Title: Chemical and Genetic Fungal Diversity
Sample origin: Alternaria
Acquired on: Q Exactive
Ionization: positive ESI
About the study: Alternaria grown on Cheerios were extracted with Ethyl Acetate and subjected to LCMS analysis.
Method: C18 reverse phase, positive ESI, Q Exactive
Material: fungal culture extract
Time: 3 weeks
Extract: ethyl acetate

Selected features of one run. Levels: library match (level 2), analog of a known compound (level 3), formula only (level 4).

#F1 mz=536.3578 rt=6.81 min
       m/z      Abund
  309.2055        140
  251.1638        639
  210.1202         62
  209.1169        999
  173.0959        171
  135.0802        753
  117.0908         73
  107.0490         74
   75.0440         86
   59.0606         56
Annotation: Ion C30H50NO7+, likely [M+NH4]+ of C30H46O7; structure open. Class: Benzene and substituted derivatives.
Fragment ions: 309.2055 C18H29O4+; 251.1638 C15H23O3+; 209.1169 C12H17O3+; 173.0959 C12H13O+; 135.0802 C9H11O+; 117.0908 C6H13O2+; 107.0490 C7H7O+; 75.0440 C3H7O2+

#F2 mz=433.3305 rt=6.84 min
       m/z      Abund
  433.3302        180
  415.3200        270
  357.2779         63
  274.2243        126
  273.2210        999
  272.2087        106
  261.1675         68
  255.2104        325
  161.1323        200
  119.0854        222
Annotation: Ion formula C27H45O4+; adduct and structure open.
Fragment ions: 433.3302 C27H45O4+ (precursor); 415.3200 C27H43O3+ loss of H2O; 357.2779 C24H37O2+ loss of C3H8O2; 273.2210 C19H29O+; 255.2104 C19H27+; 161.1323 C12H17+; 119.0854 C9H11+

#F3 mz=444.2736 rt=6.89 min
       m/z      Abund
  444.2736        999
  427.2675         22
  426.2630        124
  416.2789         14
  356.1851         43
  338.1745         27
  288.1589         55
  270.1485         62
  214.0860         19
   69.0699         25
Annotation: Tentative composition C26H38NO5+.
Fragment ions: 444.2736 C26H38NO5+ (precursor); 426.2630 C26H36NO4+ loss of H2O; 416.2789 C25H38NO4+ loss of CO; 356.1851 C21H26NO4+ loss of C5H12O; 288.1589 C17H22NO3+; 270.1485 C17H20NO2+; 214.0860 C13H12NO2+; 69.0699 C5H9+

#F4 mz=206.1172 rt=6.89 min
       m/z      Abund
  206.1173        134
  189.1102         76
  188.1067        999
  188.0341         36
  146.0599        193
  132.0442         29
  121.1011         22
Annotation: Ion formula C12H16NO2+; adduct and structure open.
Fragment ions: 206.1173 C12H16NO2+ (precursor); 188.1067 C12H14NO+ loss of H2O; 146.0599 C9H8NO+ loss of C3H8O

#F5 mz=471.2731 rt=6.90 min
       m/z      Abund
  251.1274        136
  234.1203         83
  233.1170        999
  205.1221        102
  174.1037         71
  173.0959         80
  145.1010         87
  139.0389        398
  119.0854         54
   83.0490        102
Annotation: Ion formula C28H39O6+; adduct and structure open.
Fragment ions: 251.1274 C14H19O4+; 233.1170 C14H17O3+; 205.1221 C13H17O2+; 173.0959 C12H13O+; 145.1010 C11H13+; 139.0389 C7H7O3+; 119.0854 C9H11+; 83.0490 C5H7O+

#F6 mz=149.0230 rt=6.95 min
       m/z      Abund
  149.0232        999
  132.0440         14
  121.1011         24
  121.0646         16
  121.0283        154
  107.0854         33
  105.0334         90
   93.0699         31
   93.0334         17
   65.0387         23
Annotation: Ion formula C8H5O3+; adduct and structure open.
Fragment ions: 149.0232 C8H5O3+ (precursor); 121.0283 C7H5O2+ loss of CO; 105.0334 C7H5O+ loss of CO2; 93.0334 C6H5O+ loss of C2O2; 65.0387 C5H5+ loss of C3O3

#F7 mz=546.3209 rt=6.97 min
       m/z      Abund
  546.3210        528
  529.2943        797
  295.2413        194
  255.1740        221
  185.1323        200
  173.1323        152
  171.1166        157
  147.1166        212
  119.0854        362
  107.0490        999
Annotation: Ion formula C34H44NO5+; adduct and structure open.
Fragment ions: 546.3210 C34H44NO5+ (precursor); 529.2943 C34H41O5+ loss of NH3; 295.2413 C22H31+; 255.1740 C18H23O+; 185.1323 C14H17+; 173.1323 C13H17+; 171.1166 C13H15+; 147.1166 C11H15+; 119.0854 C9H11+; 107.0490 C7H7O+

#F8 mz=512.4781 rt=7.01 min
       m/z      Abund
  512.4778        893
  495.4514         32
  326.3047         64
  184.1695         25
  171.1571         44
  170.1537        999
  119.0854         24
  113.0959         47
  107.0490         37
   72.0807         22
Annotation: Tentative composition C30H62N3O3+.
Fragment ions: 512.4778 C30H62N3O3+ (precursor); 326.3047 C20H40NO2+; 170.1537 C10H20NO+; 113.0959 C7H13O+

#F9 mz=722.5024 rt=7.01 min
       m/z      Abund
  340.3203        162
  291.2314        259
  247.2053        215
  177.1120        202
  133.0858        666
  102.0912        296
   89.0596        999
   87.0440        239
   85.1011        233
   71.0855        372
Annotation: Ion formula C37H72NO12+; adduct and structure open. Class: Phenol ethers.
Fragment ions: 340.3203 C21H42NO2+; 291.2314 C19H31O2+; 247.2053 C17H27O+; 177.1120 C8H17O4+; 133.0858 C6H13O3+; 89.0596 C4H9O2+; 87.0440 C4H7O2+; 85.1011 C6H13+; 71.0855 C5H11+

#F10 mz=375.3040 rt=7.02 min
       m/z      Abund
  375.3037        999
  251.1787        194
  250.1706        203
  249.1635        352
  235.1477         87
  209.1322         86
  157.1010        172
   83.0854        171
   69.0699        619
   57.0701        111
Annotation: Ion formula C28H39+; adduct and structure open.
Fragment ions: 375.3037 C28H39+ (precursor); 251.1787 C19H23+; 250.1706 C19H22+•; 249.1635 C19H21+; 235.1477 C18H19+; 209.1322 C16H17+; 157.1010 C12H13+; 83.0854 C6H11+; 69.0699 C5H9+; 57.0701 C4H9+

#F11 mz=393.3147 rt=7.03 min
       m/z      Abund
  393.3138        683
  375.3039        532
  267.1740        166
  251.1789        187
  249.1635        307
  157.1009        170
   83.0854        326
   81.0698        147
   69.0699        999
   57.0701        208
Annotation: Ion formula C28H41O+; adduct and structure open.
Fragment ions: 393.3138 C28H41O+ (precursor); 375.3039 C28H39+ loss of H2O; 267.1740 C19H23O+; 251.1789 C19H23+; 249.1635 C19H21+; 157.1009 C12H13+; 83.0854 C6H11+; 81.0698 C6H9+; 69.0699 C5H9+; 57.0701 C4H9+

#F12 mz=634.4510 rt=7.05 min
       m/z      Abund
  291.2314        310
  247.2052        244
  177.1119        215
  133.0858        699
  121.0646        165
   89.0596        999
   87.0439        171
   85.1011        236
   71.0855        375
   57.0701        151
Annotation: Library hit: Nonoxynol-9; C33H60O10; [M+NH4]+; C(CO)OCCOCCOCCOCCOCCOCCOCCOCCOc1ccc(CCCCCCCCC)cc1.
Fragment ions: 291.2314 C19H31O2+ (piece *CCOCCOc1ccc(CCCCCCCCC)cc1); 247.2052 C17H27O+ (piece *CCOc1ccc(CCCCCCCCC)cc1); 177.1119 C8H17O4+ (piece *CCOCCOCCOCCO); 133.0858 C6H13O3+ (piece *CCOCCOCCO); 121.0646 C8H9O+; 89.0596 C4H9O2+ (piece *CCOCCO); 87.0439 C4H7O2+; 85.1011 C6H13+ (piece *CCCCCC); 71.0855 C5H11+ (piece *CCCCC); 57.0701 C4H9+ (piece *CCCC)

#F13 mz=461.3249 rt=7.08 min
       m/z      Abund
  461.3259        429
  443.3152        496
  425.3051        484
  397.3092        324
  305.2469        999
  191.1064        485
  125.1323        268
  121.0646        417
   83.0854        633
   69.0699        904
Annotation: Ion formula C28H45O5+; adduct and structure open.
Fragment ions: 461.3259 C28H45O5+ (precursor); 443.3152 C28H43O4+ loss of H2O; 425.3051 C28H41O3+ loss of 2 H2O; 397.3092 C27H41O2+ loss of CH2O2 + H2O; 305.2469 C20H33O2+; 191.1064 C12H15O2+; 125.1323 C9H17+; 121.0646 C8H9O+; 83.0854 C6H11+; 69.0699 C5H9+

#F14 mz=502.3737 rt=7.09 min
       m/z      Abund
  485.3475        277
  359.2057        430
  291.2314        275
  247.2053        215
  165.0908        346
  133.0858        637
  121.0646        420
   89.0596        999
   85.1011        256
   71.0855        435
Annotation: Ion formula C27H52NO7+; adduct and structure open. Class: Benzene and substituted derivatives.
Fragment ions: 485.3475 C27H49O7+ loss of NH3; 359.2057 C18H31O7+; 247.2053 C17H27O+; 165.0908 C10H13O2+; 121.0646 C8H9O+; 85.1011 C6H13+; 71.0855 C5H11+

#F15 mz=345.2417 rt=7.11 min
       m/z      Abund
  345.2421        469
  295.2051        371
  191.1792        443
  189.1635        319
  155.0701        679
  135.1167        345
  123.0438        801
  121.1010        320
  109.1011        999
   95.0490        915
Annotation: Ion formula C22H33O3+; adduct and structure open. Class: Prenol lipids.
Fragment ions: 345.2421 C22H33O3+ (precursor); 295.2051 C21H27O+ loss of CH6O2; 191.1792 C14H23+; 189.1635 C14H21+; 155.0701 C8H11O3+; 135.1167 C10H15+; 123.0438 C7H7O2+; 109.1011 C8H13+; 95.0490 C6H7O+

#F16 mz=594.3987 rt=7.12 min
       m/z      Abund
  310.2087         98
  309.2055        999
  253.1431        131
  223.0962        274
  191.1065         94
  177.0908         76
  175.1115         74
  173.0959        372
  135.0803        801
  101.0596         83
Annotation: Ion C33H56NO8+, likely [M+NH4]+ of C33H52O8; structure open.
Fragment ions: 309.2055 C18H29O4+; 253.1431 C14H21O4+; 223.0962 C12H15O4+; 191.1065 C12H15O2+; 177.0908 C11H13O2+; 175.1115 C12H15O+; 173.0959 C12H13O+; 135.0803 C9H11O+; 101.0596 C5H9O2+
Chance of each structure for C33H52O8 [M+NH4]+: CCCCOCCOCC(O)COc1ccc(C(C)(C)c2ccc(OCC(O)COCCOCCCC)cc2)cc1 (in silico) 21%; other 79%

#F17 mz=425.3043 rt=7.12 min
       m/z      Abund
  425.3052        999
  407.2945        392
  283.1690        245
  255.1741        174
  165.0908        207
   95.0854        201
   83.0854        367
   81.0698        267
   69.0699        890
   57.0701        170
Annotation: Ion formula C28H41O3+; adduct and structure open.
Fragment ions: 425.3052 C28H41O3+ (precursor); 407.2945 C28H39O2+ loss of H2O; 283.1690 C19H23O2+; 255.1741 C18H23O+; 165.0908 C10H13O2+; 95.0854 C7H11+; 83.0854 C6H11+; 81.0698 C6H9+; 69.0699 C5H9+; 57.0701 C4H9+

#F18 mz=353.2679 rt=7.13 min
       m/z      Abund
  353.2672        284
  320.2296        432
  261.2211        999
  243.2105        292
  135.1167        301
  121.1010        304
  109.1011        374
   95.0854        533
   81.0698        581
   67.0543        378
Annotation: [M+H]+ of MG 18:3, C21H36O4.
Fragment ions: 353.2672 C21H37O4+ (precursor); 261.2211 C18H29O+ loss of C3H8O3; 243.2105 C18H27+; 135.1167 C10H15+; 109.1011 C8H13+; 95.0854 C7H11+; 81.0698 C6H9+; 67.0543 C5H7+

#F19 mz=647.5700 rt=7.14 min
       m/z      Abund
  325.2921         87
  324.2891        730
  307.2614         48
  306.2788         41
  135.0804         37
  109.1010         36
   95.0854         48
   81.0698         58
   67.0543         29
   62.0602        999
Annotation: Ion formula C40H75N2O4+; adduct and structure open.
Fragment ions: 324.2891 C20H38NO2+; 306.2788 C20H36NO+; 95.0854 C7H11+; 81.0698 C6H9+; 62.0602 C2H8NO+

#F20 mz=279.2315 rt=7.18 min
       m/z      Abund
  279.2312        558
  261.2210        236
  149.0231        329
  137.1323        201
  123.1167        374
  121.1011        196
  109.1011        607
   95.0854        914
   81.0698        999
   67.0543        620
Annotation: Ion formula C18H31O2+; adduct and structure open. Class: Fatty Acyls. Possibly formed in the source.
Fragment ions: 279.2312 C18H31O2+ (precursor); 261.2210 C18H29O+ loss of H2O; 137.1323 C10H17+; 123.1167 C9H15+; 109.1011 C8H13+; 95.0854 C7H11+; 81.0698 C6H9+; 67.0543 C5H7+

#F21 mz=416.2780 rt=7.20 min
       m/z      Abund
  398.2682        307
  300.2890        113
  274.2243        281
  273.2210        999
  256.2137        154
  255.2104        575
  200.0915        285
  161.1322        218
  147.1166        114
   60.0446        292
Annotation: Ion C25H38NO4+, likely [M+H]+ of C25H37NO4; structure open.
Fragment ions: 398.2682 C25H36NO3+ loss of H2O; 273.2210 C19H29O+; 255.2104 C19H27+; 200.0915 C9H14NO4+; 161.1322 C12H17+; 147.1166 C11H15+; 60.0446 C2H6NO+
Chance of each structure for C25H37NO4 [M+H]+: CC1CC(C)C2C(C=CC(C3(C)OC3C)C2C(=O)C2=C(O)C(C(C)C)N(C)C2=O)C1 19%; other 81%

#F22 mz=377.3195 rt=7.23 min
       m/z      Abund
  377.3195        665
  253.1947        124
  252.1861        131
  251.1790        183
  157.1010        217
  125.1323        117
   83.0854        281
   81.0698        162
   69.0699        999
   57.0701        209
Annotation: Ion formula C28H41+; adduct and structure open. Class: Steroids and steroid derivatives.
Fragment ions: 377.3195 C28H41+ (precursor); 253.1947 C19H25+; 252.1861 C19H24+•; 251.1790 C19H23+; 157.1010 C12H13+; 125.1323 C9H17+; 83.0854 C6H11+; 81.0698 C6H9+; 69.0699 C5H9+; 57.0701 C4H9+

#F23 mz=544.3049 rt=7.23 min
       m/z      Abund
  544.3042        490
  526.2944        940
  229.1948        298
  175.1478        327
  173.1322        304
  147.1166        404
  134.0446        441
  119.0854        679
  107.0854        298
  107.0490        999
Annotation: Ion formula C34H42NO5+; adduct and structure open.
Fragment ions: 544.3042 C34H42NO5+ (precursor); 526.2944 C34H40NO4+ loss of H2O; 229.1948 C17H25+; 175.1478 C13H19+; 173.1322 C13H17+; 147.1166 C11H15+; 134.0446 C4H8NO4+; 119.0854 C9H11+; 107.0854 C8H11+; 107.0490 C7H7O+

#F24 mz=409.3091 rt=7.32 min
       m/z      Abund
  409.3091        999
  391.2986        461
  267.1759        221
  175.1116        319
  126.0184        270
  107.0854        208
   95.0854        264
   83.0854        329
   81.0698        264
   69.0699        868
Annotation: Ion formula C28H41O2+; adduct and structure open. Class: Steroids and steroid derivatives.
Fragment ions: 409.3091 C28H41O2+ (precursor); 391.2986 C28H39O+ loss of H2O; 175.1116 C12H15O+; 107.0854 C8H11+; 95.0854 C7H11+; 83.0854 C6H11+; 81.0698 C6H9+; 69.0699 C5H9+

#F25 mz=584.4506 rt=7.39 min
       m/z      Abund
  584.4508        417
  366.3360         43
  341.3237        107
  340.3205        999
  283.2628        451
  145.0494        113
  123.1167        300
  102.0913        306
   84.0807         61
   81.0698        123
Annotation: Ion C33H62NO7+, likely [M+H]+ of C33H61NO7; structure open. Class: Fatty Acyls.
Fragment ions: 584.4508 C33H62NO7+ (precursor); 366.3360 C23H44NO2+; 340.3205 C21H42NO2+; 283.2628 C18H35O2+; 145.0494 C6H9O4+; 123.1167 C9H15+; 102.0913 C5H12NO+; 84.0807 C5H10N+; 81.0698 C6H9+
Chance of each structure for C33H61NO7 [M+H]+: CCCCCCCCCCCCCCCC(=O)OCCN1C(C)(C)CC(OC(=O)CCC(=O)OCCO)CC1(C)C (in silico) 19%; other 81%

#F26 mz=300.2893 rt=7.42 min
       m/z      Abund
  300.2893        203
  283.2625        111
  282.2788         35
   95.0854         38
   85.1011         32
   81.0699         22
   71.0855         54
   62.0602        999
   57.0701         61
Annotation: Neutral formula C18H37NO2 ([M+H]+); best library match Palmitoylethanolamide, SMILES CCCCCCCCCCCCCCCC(=O)NCCO. In shorthand, NAE 16:0. The spectrum does not place double bonds or branches. Compound class: Organic acids and derivatives > Carboximidic acids and derivatives.
Fragment ions: 300.2893 C18H38NO2+ (precursor); 283.2625 C18H35O2+ loss of NH3; 282.2788 C18H36NO+ loss of H2O; 95.0854 C7H11+; 85.1011 C6H13+; 81.0699 C6H9+; 71.0855 C5H11+; 62.0602 C2H8NO+; 57.0701 C4H9+

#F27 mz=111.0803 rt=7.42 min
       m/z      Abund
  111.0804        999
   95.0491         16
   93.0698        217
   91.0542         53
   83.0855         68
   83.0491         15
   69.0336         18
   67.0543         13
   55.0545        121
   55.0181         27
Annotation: Ion formula C7H11O+; adduct and structure open.
Fragment ions: 111.0804 C7H11O+ (precursor); 95.0491 C6H7O+ loss of CH4; 93.0698 C7H9+ loss of H2O; 83.0855 C6H11+ loss of CO; 83.0491 C5H7O+ loss of C2H4; 69.0336 C4H5O+ loss of C3H6; 67.0543 C5H7+ loss of C2H4O; 55.0545 C4H7+ loss of C3H4O; 55.0181 C3H3O+ loss of C4H8

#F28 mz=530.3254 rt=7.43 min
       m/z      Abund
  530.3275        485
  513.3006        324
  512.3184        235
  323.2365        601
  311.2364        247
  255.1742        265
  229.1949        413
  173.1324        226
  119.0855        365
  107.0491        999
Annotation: Ion formula C34H44NO4+; adduct and structure open.
Fragment ions: 530.3275 C34H44NO4+ (precursor); 513.3006 C34H41O4+ loss of NH3; 323.2365 C23H31O+; 311.2364 C22H31O+; 255.1742 C18H23O+; 229.1949 C17H25+; 173.1324 C13H17+; 119.0855 C9H11+; 107.0491 C7H7O+

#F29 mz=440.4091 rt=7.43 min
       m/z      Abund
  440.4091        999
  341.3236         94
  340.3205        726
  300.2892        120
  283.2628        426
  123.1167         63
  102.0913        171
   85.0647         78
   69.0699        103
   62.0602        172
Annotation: Ion C27H54NO3+, likely [M+H]+ of C27H53NO3; structure open. Class: Fatty Acyls.
Fragment ions: 440.4091 C27H54NO3+ (precursor); 340.3205 C21H42NO2+; 300.2892 C18H38NO2+; 283.2628 C18H35O2+; 123.1167 C9H15+; 102.0913 C5H12NO+; 85.0647 C5H9O+; 69.0699 C5H9+; 62.0602 C2H8NO+
Chance of each structure for C27H53NO3 [M+H]+: CCCCCCCCCCCCCCCC(=O)OCCN1C(C)(C)CC(O)CC1(C)C (in silico) 20%; other 80%

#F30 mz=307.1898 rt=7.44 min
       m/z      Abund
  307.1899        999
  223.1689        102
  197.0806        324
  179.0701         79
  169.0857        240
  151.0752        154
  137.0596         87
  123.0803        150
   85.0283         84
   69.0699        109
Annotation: Ion formula C18H27O4+; adduct and structure open.
Fragment ions: 307.1899 C18H27O4+ (precursor); 223.1689 C14H23O2+ loss of C4H4O2; 197.0806 C10H13O4+; 179.0701 C10H11O3+; 169.0857 C9H13O3+; 151.0752 C9H11O2+; 137.0596 C8H9O2+; 123.0803 C8H11O+; 85.0283 C4H5O2+; 69.0699 C5H9+

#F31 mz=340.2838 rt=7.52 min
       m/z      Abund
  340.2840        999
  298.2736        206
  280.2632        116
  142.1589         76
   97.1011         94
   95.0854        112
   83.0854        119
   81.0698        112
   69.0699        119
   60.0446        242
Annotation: Ion C20H38NO3+, likely [M+H]+ of C20H37NO3; structure open.
Fragment ions: 340.2840 C20H38NO3+ (precursor); 298.2736 C18H36NO2+ loss of C2H2O; 280.2632 C18H34NO+ loss of C2H4O2; 142.1589 C9H20N+; 97.1011 C7H13+; 95.0854 C7H11+; 83.0854 C6H11+; 81.0698 C6H9+; 69.0699 C5H9+; 60.0446 C2H6NO+

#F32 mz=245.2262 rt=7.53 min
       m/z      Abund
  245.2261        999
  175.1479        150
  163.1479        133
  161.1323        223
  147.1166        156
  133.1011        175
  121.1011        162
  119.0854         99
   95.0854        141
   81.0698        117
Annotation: Ion formula C18H29+; adduct and structure open.
Fragment ions: 245.2261 C18H29+ (precursor); 175.1479 C13H19+ loss of C5H10; 163.1479 C12H19+ loss of C6H10; 161.1323 C12H17+ loss of C6H12; 147.1166 C11H15+ loss of C7H14; 133.1011 C10H13+; 119.0854 C9H11+; 95.0854 C7H11+; 81.0698 C6H9+

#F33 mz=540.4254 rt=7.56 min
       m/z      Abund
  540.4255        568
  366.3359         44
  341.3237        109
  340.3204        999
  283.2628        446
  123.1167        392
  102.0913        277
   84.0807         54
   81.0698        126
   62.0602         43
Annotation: Ion C31H58NO6+, likely [M+H]+ of C31H57NO6; structure open. Class: Fatty Acyls.
Fragment ions: 540.4255 C31H58NO6+ (precursor); 366.3359 C23H44NO2+; 340.3204 C21H42NO2+; 283.2628 C18H35O2+; 123.1167 C9H15+; 102.0913 C5H12NO+; 84.0807 C5H10N+; 81.0698 C6H9+; 62.0602 C2H8NO+
Chance of each structure for C31H57NO6 [M+H]+: CCCCCCCCCCCCCCCC(=O)OCCN1C(C)(C)CC(OC(=O)CCC(=O)O)CC1(C)C (in silico) 23%; other 77%

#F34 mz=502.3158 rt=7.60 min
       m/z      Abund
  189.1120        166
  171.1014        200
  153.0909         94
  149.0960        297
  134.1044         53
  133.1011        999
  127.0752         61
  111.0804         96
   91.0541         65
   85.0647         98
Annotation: [M+NH4]+ of C29H40O6; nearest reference CCCc1ccc(C2OC(C(O)CO)C3OC(c4ccc(CCC)cc4)OC(CCC)C3O2)cc1, or a close isomer. Class: Benzenoids > Benzene and substituted derivatives.
Fragment ions: 189.1120 C9H17O4+; 171.1014 C9H15O3+; 153.0909 C9H13O2+; 149.0960 C10H13O+; 133.1011 C10H13+; 91.0541 C7H7+; 85.0647 C5H9O+

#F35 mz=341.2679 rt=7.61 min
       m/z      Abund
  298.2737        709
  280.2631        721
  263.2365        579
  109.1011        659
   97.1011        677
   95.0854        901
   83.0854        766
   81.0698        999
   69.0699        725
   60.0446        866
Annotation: Ion formula C20H37O4+; adduct and structure open.
Fragment ions: 263.2365 C18H31O+ loss of C2H6O3; 109.1011 C8H13+; 97.1011 C7H13+; 95.0854 C7H11+; 83.0854 C6H11+; 81.0698 C6H9+; 69.0699 C5H9+

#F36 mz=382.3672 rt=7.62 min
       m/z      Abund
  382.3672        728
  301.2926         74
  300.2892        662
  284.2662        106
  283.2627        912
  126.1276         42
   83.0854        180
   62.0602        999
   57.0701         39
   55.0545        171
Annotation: Lipid: NAE 22:1 (C24H47NO2, [M+H]+).
Fragment ions: 382.3672 C24H48NO2+ (precursor); 300.2892 C18H38NO2+ loss of C6H10; 283.2627 C18H35O2+ loss of C6H13N; 126.1276 C8H16N+; 83.0854 C6H11+; 62.0602 C2H8NO+; 55.0545 C4H7+

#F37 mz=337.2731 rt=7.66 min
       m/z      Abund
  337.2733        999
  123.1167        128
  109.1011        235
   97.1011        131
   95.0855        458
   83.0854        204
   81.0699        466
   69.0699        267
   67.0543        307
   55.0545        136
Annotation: Ion formula C21H37O3+; adduct and structure open.
Fragment ions: 337.2733 C21H37O3+ (precursor); 123.1167 C9H15+; 109.1011 C8H13+; 97.1011 C7H13+; 95.0855 C7H11+; 83.0854 C6H11+; 81.0699 C6H9+; 69.0699 C5H9+; 67.0543 C5H7+; 55.0545 C4H7+

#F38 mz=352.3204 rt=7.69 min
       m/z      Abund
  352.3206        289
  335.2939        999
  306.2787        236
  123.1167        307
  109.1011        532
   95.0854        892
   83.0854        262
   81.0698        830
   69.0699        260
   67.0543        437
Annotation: Ion formula C22H42NO2+; adduct and structure open.
Fragment ions: 352.3206 C22H42NO2+ (precursor); 335.2939 C22H39O2+ loss of NH3; 306.2787 C20H36NO+ loss of C2H6O; 123.1167 C9H15+; 109.1011 C8H13+; 95.0854 C7H11+; 83.0854 C6H11+; 81.0698 C6H9+; 69.0699 C5H9+; 67.0543 C5H7+
